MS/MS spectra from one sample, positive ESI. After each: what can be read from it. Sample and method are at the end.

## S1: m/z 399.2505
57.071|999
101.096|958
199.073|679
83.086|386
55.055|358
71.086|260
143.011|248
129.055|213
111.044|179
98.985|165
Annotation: C18H39O7P, seen as [M+H]+. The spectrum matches Tri(butoxyethyl)phosphate, CCCCOCCOP(=O)(OCCOCCCC)OCCOCCCC (MSI level 2). A positional isomer or stereoisomer could give the same spectrum. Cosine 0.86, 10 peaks. Retention time: 700 s.
Assigned peaks: 199.073 = C6H16O5P+; 143.011 = C2H8O5P+; 101.096 = C6H13O+; 98.985 = H4O4P+; 83.086 = C6H11+; 57.071 = C4H9+; 55.055 = C4H7+

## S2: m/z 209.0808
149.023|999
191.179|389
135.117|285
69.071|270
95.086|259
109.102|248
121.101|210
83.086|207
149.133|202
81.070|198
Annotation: Ion C11H13O4+, likely [M+H]+ of C11H12O4; structure open. Confidence 0.94. Retention time: 710 s.
Assigned peaks: 149.023 = C8H5O3+; 121.101 = C9H13+; 109.102 = C8H13+; 95.086 = C7H11+; 81.070 = C6H9+; 69.071 = C5H9+

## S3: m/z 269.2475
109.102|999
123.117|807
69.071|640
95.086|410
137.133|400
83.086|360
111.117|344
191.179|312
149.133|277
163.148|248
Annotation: Ion C17H33O2+, likely [M+H]+ of C17H32O2; structure open. Confidence 0.86. Retention time: 680 s.
Assigned peaks: 191.179 = C14H23+; 137.133 = C10H17+; 123.117 = C9H15+; 111.117 = C8H15+; 109.102 = C8H13+; 95.086 = C7H11+; 83.086 = C6H11+; 69.071 = C5H9+
Chance of each structure for C17H32O2 [M+H]+: CC(O)CC1C(C)(O)CCC2C(C)(C)CCCC21C: 0.16; other: 0.84

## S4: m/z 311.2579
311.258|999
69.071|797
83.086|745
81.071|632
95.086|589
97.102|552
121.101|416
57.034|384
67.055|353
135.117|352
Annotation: Ion formula C19H35O3+; adduct and structure open. Class: Glycerolipids. Confidence 1.00. Retention time: 726 s.
Assigned peaks: 311.258 = C19H35O3+ precursor; 135.117 = C10H15+; 121.101 = C9H13+; 97.102 = C7H13+; 95.086 = C7H11+; 83.086 = C6H11+; 81.071 = C6H9+; 69.071 = C5H9+; 67.055 = C5H7+; 57.034 = C3H5O+

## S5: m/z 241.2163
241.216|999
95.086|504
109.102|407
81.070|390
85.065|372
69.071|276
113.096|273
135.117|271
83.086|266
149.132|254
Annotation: Level 3: related to FA 18:1, with -C3H6 (-42.0470 Da). That gives C15H28O2 ([M+H]+). Likely change: C3H6 fewer (shorter chain). Retention time: 683 s.
Assigned peaks: 241.216 = C15H29O2+ precursor; 113.096 = C7H13O+; 109.102 = C8H13+; 95.086 = C7H11+; 85.065 = C5H9O+; 83.086 = C6H11+; 81.070 = C6H9+; 69.071 = C5H9+

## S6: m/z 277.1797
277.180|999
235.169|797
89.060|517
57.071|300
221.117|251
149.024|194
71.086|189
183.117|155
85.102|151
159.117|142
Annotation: Ion formula C17H25O3+; adduct and structure open. Confidence 0.99. Retention time: 677 s.
Assigned peaks: 277.180 = C17H25O3+ precursor; 235.169 = C15H23O2+; 221.117 = C13H17O3+; 183.117 = C14H15+; 159.117 = C12H15+; 149.024 = C8H5O3+; 85.102 = C6H13+; 71.086 = C5H11+; 57.071 = C4H9+

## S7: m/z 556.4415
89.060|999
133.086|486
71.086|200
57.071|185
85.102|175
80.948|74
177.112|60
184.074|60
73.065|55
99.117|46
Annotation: Ion C28H62NO9+, likely [M+NH4]+ of C28H58O9; structure open. Confidence 0.98. Retention time: 780 s.
Assigned peaks: 177.112 = C8H17O4+; 133.086 = C6H13O3+; 99.117 = C7H15+; 89.060 = C4H9O2+; 85.102 = C6H13+; 73.065 = C4H9O+; 71.086 = C5H11+; 57.071 = C4H9+
Chance of each structure for C28H58O9 [M+NH4]+: Octaethylene glycol monododecyl ether, CCCCCCCCCCCCOCCOCCOCCOCCOCCOCCOCCOCCO: 0.57; other: 0.43

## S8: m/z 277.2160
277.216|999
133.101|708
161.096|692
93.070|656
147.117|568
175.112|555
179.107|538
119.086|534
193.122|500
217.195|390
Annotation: Ion formula C18H29O2+; adduct and structure open. Confidence 1.00. Retention time: 736 s.
Assigned peaks: 277.216 = C18H29O2+ precursor; 193.122 = C12H17O2+; 179.107 = C11H15O2+; 175.112 = C12H15O+; 161.096 = C11H13O+; 147.117 = C11H15+; 133.101 = C10H13+; 119.086 = C9H11+; 93.070 = C7H9+

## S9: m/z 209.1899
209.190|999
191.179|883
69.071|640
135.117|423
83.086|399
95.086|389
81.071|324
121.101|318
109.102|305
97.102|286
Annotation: C14H26O2, seen as [M+H-H2O]+: FA 14:1. Double-bond position and branching are not determined. Retention time: 746 s.
Assigned peaks: 209.190 = C14H25O+ precursor; 191.179 = C14H23+; 135.117 = C10H15+; 121.101 = C9H13+; 109.102 = C8H13+; 97.102 = C7H13+; 95.086 = C7H11+; 83.086 = C6H11+; 81.071 = C6H9+

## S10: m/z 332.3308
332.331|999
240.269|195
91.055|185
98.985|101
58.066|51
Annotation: Benzyl-dimethyl-tetradecylammonium, CCCCCCCCCCCCCC[N+](C)(C)Cc1ccccc1 or a close isomer (C23H42N, [M]+). Confidence 0.97. Retention time: 726 s.
Assigned peaks: 332.331 = C23H42N+ precursor; 240.269 = C16H34N+; 91.055 = C7H7+; 58.066 = C3H8N+
Chance of each structure for C23H42N [M]+: Benzyl-dimethyl-tetradecylammonium, CCCCCCCCCCCCCC[N+](C)(C)Cc1ccccc1: 0.97; other: 0.03

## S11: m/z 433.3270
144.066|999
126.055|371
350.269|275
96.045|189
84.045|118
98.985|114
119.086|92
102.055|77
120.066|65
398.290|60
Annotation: Best ion formula, uncertain: C22H45N2O6+. Confidence 0.84. Retention time: 710 s.
Assigned peaks: 398.290 = C22H40NO5+; 144.066 = C6H10NO3+; 126.055 = C6H8NO2+; 120.066 = C4H10NO3+; 119.086 = C9H11+; 102.055 = C4H8NO2+; 96.045 = C5H6NO+; 84.045 = C4H6NO+

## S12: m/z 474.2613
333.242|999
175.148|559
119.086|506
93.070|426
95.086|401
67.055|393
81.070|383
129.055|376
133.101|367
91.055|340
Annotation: Fragments are those of a lysophosphatidylethanolamine. Mass fits LPE 18:4, C23H40NO7P, as [M+H]+. The chain is known only by its carbons and double bonds. Retention time: 710 s.
Assigned peaks: 333.242 = C21H33O3+; 175.148 = C13H19+; 133.101 = C10H13+; 129.055 = C6H9O3+; 119.086 = C9H11+; 95.086 = C7H11+; 93.070 = C7H9+; 91.055 = C7H7+; 81.070 = C6H9+; 67.055 = C5H7+

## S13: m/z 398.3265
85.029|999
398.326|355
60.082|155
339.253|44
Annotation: Ion formula C23H44NO4+; adduct and structure open. Confidence 1.00. Retention time: 723 s.
Assigned peaks: 398.326 = C23H44NO4+ precursor; 339.253 = C20H35O4+; 85.029 = C4H5O2+; 60.082 = C3H10N+

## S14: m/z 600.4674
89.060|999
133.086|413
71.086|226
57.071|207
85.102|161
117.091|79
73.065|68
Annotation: [M+NH4]+ of Polidocanol (C30H62O10); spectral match. CCCCCCCCCCCCOCCOCCOCCOCCOCCOCCOCCOCCOCCO The spectrum does not place double bonds or branches. Retention time: 776 s.
Assigned peaks: 133.086 = C6H13O3+; 117.091 = C6H13O2+; 89.060 = C4H9O2+; 85.102 = C6H13+; 73.065 = C4H9O+; 71.086 = C5H11+; 57.071 = C4H9+

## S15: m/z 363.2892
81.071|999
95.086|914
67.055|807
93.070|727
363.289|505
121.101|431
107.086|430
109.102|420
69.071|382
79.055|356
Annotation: Ion formula C23H39O3+; adduct and structure open. Confidence 1.00. Retention time: 789 s.
Assigned peaks: 363.289 = C23H39O3+ precursor; 121.101 = C9H13+; 109.102 = C8H13+; 107.086 = C8H11+; 95.086 = C7H11+; 93.070 = C7H9+; 81.071 = C6H9+; 79.055 = C6H7+; 69.071 = C5H9+; 67.055 = C5H7+

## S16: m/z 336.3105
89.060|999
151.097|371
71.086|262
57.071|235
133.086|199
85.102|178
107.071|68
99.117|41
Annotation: Triethylene Glycol Monododecyl Ether, CCCCCCCCCCCCOCCOCCOCCO or a close isomer (C18H38O4, [M+NH4]+). Confidence 0.97. Retention time: 730 s.
Assigned peaks: 151.097 = C6H15O4+; 107.071 = C4H11O3+; 99.117 = C7H15+; 85.102 = C6H13+; 71.086 = C5H11+; 57.071 = C4H9+
Chance of each structure for C18H38O4 [M+NH4]+: Triethylene Glycol Monododecyl Ether, CCCCCCCCCCCCOCCOCCOCCO: 0.39; 2-[2-[2-(10-methylundecoxy)ethoxy]ethoxy]ethanol, CC(C)CCCCCCCCCOCCOCCOCCO: 0.03; other: 0.58

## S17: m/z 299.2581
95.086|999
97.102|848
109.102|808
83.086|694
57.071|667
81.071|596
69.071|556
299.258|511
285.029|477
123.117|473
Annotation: Ion formula C18H35O3+; adduct and structure open. Confidence 1.00. Retention time: 786 s.
Assigned peaks: 299.258 = C18H35O3+ precursor; 123.117 = C9H15+; 109.102 = C8H13+; 97.102 = C7H13+; 95.086 = C7H11+; 83.086 = C6H11+; 81.071 = C6H9+; 69.071 = C5H9+; 57.071 = C4H9+

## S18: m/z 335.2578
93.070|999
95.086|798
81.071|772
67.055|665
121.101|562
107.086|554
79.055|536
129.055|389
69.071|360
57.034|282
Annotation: Ion formula C21H35O3+; adduct and structure open. Confidence 1.00. Retention time: 756 s.
Assigned peaks: 129.055 = C6H9O3+; 121.101 = C9H13+; 107.086 = C8H11+; 95.086 = C7H11+; 93.070 = C7H9+; 81.071 = C6H9+; 79.055 = C6H7+; 69.071 = C5H9+; 67.055 = C5H7+; 57.034 = C3H5O+

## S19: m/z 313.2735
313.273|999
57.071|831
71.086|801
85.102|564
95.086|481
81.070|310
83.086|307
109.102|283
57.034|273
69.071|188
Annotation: Ion formula C19H37O3+; adduct and structure open. Confidence 1.00. Retention time: 795 s.
Assigned peaks: 313.273 = C19H37O3+ precursor; 109.102 = C8H13+; 95.086 = C7H11+; 85.102 = C6H13+; 83.086 = C6H11+; 81.070 = C6H9+; 71.086 = C5H11+; 69.071 = C5H9+; 57.071 = C4H9+; 57.034 = C3H5O+

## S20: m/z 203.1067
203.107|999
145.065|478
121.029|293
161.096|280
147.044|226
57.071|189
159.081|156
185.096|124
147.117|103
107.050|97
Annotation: Ion formula C13H15O2+; adduct and structure open. Confidence 0.99. Retention time: 694 s.
Assigned peaks: 203.107 = C13H15O2+ precursor; 185.096 = C13H13O+; 161.096 = C11H13O+; 159.081 = C11H11O+; 147.117 = C11H15+; 147.044 = C9H7O2+; 145.065 = C10H9O+; 121.029 = C7H5O2+; 107.050 = C7H7O+; 57.071 = C4H9+

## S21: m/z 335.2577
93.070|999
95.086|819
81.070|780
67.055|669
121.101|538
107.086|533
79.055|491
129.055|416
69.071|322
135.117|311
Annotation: Ion formula C21H35O3+; adduct and structure open. Confidence 1.00. Retention time: 717 s.
Assigned peaks: 135.117 = C10H15+; 129.055 = C6H9O3+; 121.101 = C9H13+; 107.086 = C8H11+; 95.086 = C7H11+; 93.070 = C7H9+; 81.070 = C6H9+; 79.055 = C6H7+; 69.071 = C5H9+; 67.055 = C5H7+

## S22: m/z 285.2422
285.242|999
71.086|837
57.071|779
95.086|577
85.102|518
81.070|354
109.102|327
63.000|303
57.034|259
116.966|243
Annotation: Ion formula C17H33O3+; adduct and structure open. Confidence 1.00. Retention time: 733 s.
Assigned peaks: 285.242 = C17H33O3+ precursor; 109.102 = C8H13+; 95.086 = C7H11+; 85.102 = C6H13+; 81.070 = C6H9+; 71.086 = C5H11+; 57.071 = C4H9+; 57.034 = C3H5O+

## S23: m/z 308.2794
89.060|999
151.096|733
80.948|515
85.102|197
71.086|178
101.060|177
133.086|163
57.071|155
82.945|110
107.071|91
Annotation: Ion C16H38NO4+, likely [M+NH4]+ of C16H34O4; structure open. Class: Organooxygen compounds. Confidence 0.94. Retention time: 717 s.
Assigned peaks: 151.096 = C6H15O4+; 107.071 = C4H11O3+; 101.060 = C5H9O2+; 85.102 = C6H13+; 71.086 = C5H11+; 57.071 = C4H9+
Chance of each structure for C16H34O4 [M+NH4]+: 2-[2-(2-decoxyethoxy)ethoxy]ethanol, CCCCCCCCCCOCCOCCOCCO: 0.49; 2-[2-[2-(8-methylnonoxy)ethoxy]ethoxy]ethanol, CC(C)CCCCCCCOCCOCCOCCO: 0.14; 2-[2-[2-(3-methylnonoxy)ethoxy]ethoxy]ethanol, CCCCCCC(C)CCOCCOCCOCCO: 0.06; 2-[2-[2-(7-methylnonoxy)ethoxy]ethoxy]ethanol, CCC(C)CCCCCCOCCOCCOCCO: 0.04; other: 0.27

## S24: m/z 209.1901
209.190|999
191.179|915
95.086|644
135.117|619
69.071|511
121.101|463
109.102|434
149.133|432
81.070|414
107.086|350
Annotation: Ion formula C14H25O+; adduct and structure open. Class: Fatty Acyls. Confidence 1.00. Retention time: 680 s.
Assigned peaks: 209.190 = C14H25O+ precursor; 191.179 = C14H23+; 149.133 = C11H17+; 135.117 = C10H15+; 121.101 = C9H13+; 109.102 = C8H13+; 107.086 = C8H11+; 95.086 = C7H11+; 81.070 = C6H9+; 69.071 = C5H9+

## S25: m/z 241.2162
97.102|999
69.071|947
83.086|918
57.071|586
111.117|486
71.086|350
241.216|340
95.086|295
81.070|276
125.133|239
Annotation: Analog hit: 16-hydroxypalmitic acid | O=C(O)CCCCCCCCCCCCCCCO | [M+H-H2O]+ | delta -14.0157 | -CH2. Ion formula C15H29O2+. The formula is firmer than the structure. Retention time: 769 s.
Assigned peaks: 241.216 = C15H29O2+ precursor; 111.117 = C8H15+; 97.102 = C7H13+; 95.086 = C7H11+; 83.086 = C6H11+; 81.070 = C6H9+; 71.086 = C5H11+; 69.071 = C5H9+; 57.071 = C4H9+

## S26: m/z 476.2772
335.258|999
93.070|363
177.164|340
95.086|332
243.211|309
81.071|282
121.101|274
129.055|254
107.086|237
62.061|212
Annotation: Fragments are those of a lysophosphatidylethanolamine. Mass fits LPE 18:3, C23H42NO7P, as [M+H]+. Retention time: 785 s.
Assigned peaks: 335.258 = C21H35O3+; 243.211 = C18H27+; 177.164 = C13H21+; 129.055 = C6H9O3+; 121.101 = C9H13+; 107.086 = C8H11+; 95.086 = C7H11+; 93.070 = C7H9+; 81.071 = C6H9+; 62.061 = C2H8NO+

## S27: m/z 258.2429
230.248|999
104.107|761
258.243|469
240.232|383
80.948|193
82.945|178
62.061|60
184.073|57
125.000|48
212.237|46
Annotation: Ion C15H32NO2+, likely [M+H]+ of C15H31NO2; structure open. Confidence 0.84. Retention time: 747 s.
Assigned peaks: 258.243 = C15H32NO2+ precursor; 240.232 = C15H30NO+; 230.248 = C14H32NO+; 212.237 = C14H30N+; 104.107 = C5H14NO+; 62.061 = C2H8NO+

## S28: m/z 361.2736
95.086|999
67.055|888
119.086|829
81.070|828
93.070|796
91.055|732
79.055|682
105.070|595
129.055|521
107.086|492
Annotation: Ion formula C23H37O3+; adduct and structure open. Confidence 1.00. Retention time: 753 s.
Assigned peaks: 129.055 = C6H9O3+; 119.086 = C9H11+; 107.086 = C8H11+; 105.070 = C8H9+; 95.086 = C7H11+; 93.070 = C7H9+; 91.055 = C7H7+; 81.070 = C6H9+; 79.055 = C6H7+; 67.055 = C5H7+

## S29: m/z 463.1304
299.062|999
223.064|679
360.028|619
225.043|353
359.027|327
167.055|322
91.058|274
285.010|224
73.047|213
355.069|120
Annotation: Ion formula C23H22F3N2O3S+; adduct and structure open. Confidence 0.97. Retention time: 757 s.
Assigned peaks: 355.069 = C19H10F3N2O2+; 299.062 = C16H13NO3S+•; 91.058 = C4H11S+

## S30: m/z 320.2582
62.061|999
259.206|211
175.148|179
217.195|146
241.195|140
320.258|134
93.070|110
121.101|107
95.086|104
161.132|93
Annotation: N-acylethanolamine; NAE 18:4; C20H33NO2; [M+H]+. Retention time: 776 s.
Assigned peaks: 320.258 = C20H34NO2+ precursor; 259.206 = C18H27O+; 241.195 = C18H25+; 217.195 = C16H25+; 175.148 = C13H19+; 161.132 = C12H17+; 121.101 = C9H13+; 95.086 = C7H11+; 93.070 = C7H9+; 62.061 = C2H8NO+

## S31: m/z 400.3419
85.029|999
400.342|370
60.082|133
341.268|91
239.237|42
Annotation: Ion formula C23H46NO4+; adduct and structure open. Confidence 1.00. Retention time: 792 s.
Assigned peaks: 400.342 = C23H46NO4+ precursor; 239.237 = C16H31O+; 85.029 = C4H5O2+; 60.082 = C3H10N+

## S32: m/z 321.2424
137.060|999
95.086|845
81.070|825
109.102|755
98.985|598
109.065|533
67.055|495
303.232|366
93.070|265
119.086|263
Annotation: Ion formula C20H33O3+; adduct and structure open. Confidence 1.00. Retention time: 740 s.
Assigned peaks: 303.232 = C20H31O2+; 137.060 = C8H9O2+; 119.086 = C9H11+; 109.102 = C8H13+; 109.065 = C7H9O+; 95.086 = C7H11+; 93.070 = C7H9+; 81.070 = C6H9+; 67.055 = C5H7+

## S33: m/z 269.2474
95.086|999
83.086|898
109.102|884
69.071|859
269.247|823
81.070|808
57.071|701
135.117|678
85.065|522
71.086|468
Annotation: Ion formula C17H33O2+; adduct and structure open. Confidence 1.00. Retention time: 796 s.
Assigned peaks: 269.247 = C17H33O2+ precursor; 135.117 = C10H15+; 109.102 = C8H13+; 95.086 = C7H11+; 85.065 = C5H9O+; 83.086 = C6H11+; 81.070 = C6H9+; 71.086 = C5H11+; 69.071 = C5H9+; 57.071 = C4H9+

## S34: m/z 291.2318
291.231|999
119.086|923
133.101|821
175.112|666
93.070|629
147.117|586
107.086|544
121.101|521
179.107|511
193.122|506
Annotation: Ion formula C19H31O2+; adduct and structure open. Confidence 1.00. Retention time: 793 s.
Assigned peaks: 291.231 = C19H31O2+ precursor; 193.122 = C12H17O2+; 179.107 = C11H15O2+; 175.112 = C12H15O+; 147.117 = C11H15+; 133.101 = C10H13+; 121.101 = C9H13+; 119.086 = C9H11+; 107.086 = C8H11+; 93.070 = C7H9+

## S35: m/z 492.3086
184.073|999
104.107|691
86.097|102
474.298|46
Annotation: Fragments are those of a lysophosphatidylcholine. Mass fits LPC 16:2, C24H46NO7P, as [M+H]+. Retention time: 740 s.
Assigned peaks: 474.298 = C24H45NO6P+; 184.073 = C5H15NO4P+; 104.107 = C5H14NO+; 86.097 = C5H12N+

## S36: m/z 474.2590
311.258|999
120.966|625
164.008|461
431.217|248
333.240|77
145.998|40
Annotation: Ion C21H42NNaO7P+, likely [M+Na]+ of C21H42NO7P; structure open. Class: Glycerophospholipids. Confidence 0.99. Retention time: 753 s.
Assigned peaks: 431.217 = C19H37NaO7P+; 311.258 = C17H36NaO3+; 164.008 = C2H8NNaO4P+; 145.998 = C2H6NNaO3P+

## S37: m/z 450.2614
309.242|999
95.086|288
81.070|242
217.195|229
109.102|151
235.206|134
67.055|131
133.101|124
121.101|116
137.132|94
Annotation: LPE 16:2, C21H40NO7P, [M+H]+; lysophosphatidylethanolamine by its class-specific fragments. Double-bond position and branching are not determined. Retention time: 717 s.
Assigned peaks: 309.242 = C19H33O3+; 235.206 = C16H27O+; 217.195 = C16H25+; 137.132 = C10H17+; 133.101 = C10H13+; 121.101 = C9H13+; 109.102 = C8H13+; 95.086 = C7H11+; 81.070 = C6H9+; 67.055 = C5H7+

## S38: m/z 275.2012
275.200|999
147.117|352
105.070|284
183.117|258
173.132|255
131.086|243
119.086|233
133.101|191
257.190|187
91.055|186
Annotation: Ion formula C18H27O2+; adduct and structure open. Confidence 1.00. Retention time: 697 s.
Assigned peaks: 275.200 = C18H27O2+ precursor; 257.190 = C18H25O+; 173.132 = C13H17+; 147.117 = C11H15+; 133.101 = C10H13+; 131.086 = C10H11+; 119.086 = C9H11+; 105.070 = C8H9+; 91.055 = C7H7+

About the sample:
Study organism: Bathymodiolus antarcticus|1684310
Acquired on: Q Exactive
Study design: Spatial metabolomics of deep-sea mussel gill tissue hosting intracellular symbiotic bacteria. The UPLC-MS/MS assay profiles gill filament extracts from several Bathymodiolus and related mussel species, alongside blanks.
Preparation in this study: Gill filament tissue extracts analysed by UPLC-MS/MS on a Q Exactive.
Material: gill filament
Project: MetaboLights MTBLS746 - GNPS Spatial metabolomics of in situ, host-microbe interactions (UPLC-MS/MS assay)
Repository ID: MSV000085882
